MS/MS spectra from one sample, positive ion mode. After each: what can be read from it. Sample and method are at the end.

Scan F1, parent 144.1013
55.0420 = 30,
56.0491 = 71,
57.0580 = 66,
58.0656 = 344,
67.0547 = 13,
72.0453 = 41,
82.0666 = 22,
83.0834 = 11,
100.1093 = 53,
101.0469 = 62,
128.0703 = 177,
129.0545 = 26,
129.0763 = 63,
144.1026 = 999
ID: Composition C7H14NO2+; not identified further. Retention time: 24.1 min.
Annotated peaks: 144.1026 precursor; 128.0703 C6H10NO2+ (loss of CH4); 72.0453 C3H6NO+ (loss of C4H8O); 58.0656 C3H8N+ (loss of C4H6O2); 56.0491 C3H6N+ (loss of C4H8O2)
Structure candidates for C7H14NO2 [M]+, most likely first: trimethyl-(2-oxooxolan-3-yl)azanium, C[N+](C)(C)C1CCOC1=O (0.36); methyl 1,1-dimethylazetidin-1-ium-2-carboxylate, COC(=O)C1CC[N+]1(C)C (0.07); 1,1-dimethylpyrrolidin-1-ium-3-carboxylic acid, C[N+]1(C)CCC(C(=O)O)C1 (0.05); none of these (0.52)

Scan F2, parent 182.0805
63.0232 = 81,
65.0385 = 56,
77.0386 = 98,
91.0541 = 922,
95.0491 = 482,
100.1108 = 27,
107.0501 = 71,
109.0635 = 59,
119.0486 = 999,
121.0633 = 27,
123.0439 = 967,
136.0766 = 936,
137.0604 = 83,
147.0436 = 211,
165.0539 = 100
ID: [M+H]+, C9H11NO3, NC(Cc1ccc(O)cc1)C(=O)O, Tyrosine [level 2] Stereochemistry is not determined. Compound class: Organic acids and derivatives / Carboxylic acids and derivatives. Retention time: 24.7 min.
Annotated peaks: 165.0539 C9H9O3+ (loss of NH3); 147.0436 C9H7O2+ (loss of H2O + NH3); 123.0439 C7H7O2+ (loss of C2H5NO); 119.0486 C8H7O+ (loss of CH5NO2); 95.0491 C6H7O+ (loss of C3H5NO2); 91.0541 C7H7+ benzyl/tropylium; 77.0386 C6H5+ phenyl; 65.0385 C5H5+

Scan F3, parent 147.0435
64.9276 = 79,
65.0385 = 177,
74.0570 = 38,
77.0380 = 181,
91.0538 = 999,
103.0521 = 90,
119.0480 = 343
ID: Composition C9H7O2+; not identified further. May be an in-source fragment. Retention time: 24.8 min.
Annotated peaks: 119.0480 C8H7O+ (loss of CO); 91.0538 C7H7+ (loss of C2O2); 77.0380 C6H5+ (loss of C3H2O2); 65.0385 C5H5+ (loss of C4H2O2)

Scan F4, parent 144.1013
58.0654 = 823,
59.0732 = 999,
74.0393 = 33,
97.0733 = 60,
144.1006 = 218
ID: Composition C7H14NO2+; not identified further. Retention time: 24.9 min.
Annotated peaks: 144.1006 precursor; 58.0654 C3H8N+ (loss of C4H6O2)
Structure candidates for C7H14NO2 [M]+, most likely first: trimethyl-(2-oxooxolan-3-yl)azanium, C[N+](C)(C)C1CCOC1=O (0.15); 4-(trimethylammonio)but-2-enoate, C[N+](C)(C)CC=CC(=O)O (0.07); none of these (0.78)

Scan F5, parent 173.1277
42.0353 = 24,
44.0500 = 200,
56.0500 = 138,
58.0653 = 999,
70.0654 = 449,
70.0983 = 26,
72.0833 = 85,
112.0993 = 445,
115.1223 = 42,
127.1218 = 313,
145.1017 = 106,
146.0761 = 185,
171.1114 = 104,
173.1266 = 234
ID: Ion C8H17N2O2+, likely [M+H]+ of C8H16N2O2; structure open. Likely class: Carboxylic acids and derivatives. Retention time: 25.3 min.
Annotated peaks: 173.1266 precursor; 127.1218 C7H15N2+ (loss of CH2O2); 115.1223 C6H15N2+ (loss of C2H2O2); 70.0654 C4H8N+; 58.0653 C3H8N+; 56.0500 C3H6N+; 44.0500 C2H6N+

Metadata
Sample origin: Homo sapiens
MS platform: 6545 Q-TOF LC/MS
Dose: 2 uL injection
Title: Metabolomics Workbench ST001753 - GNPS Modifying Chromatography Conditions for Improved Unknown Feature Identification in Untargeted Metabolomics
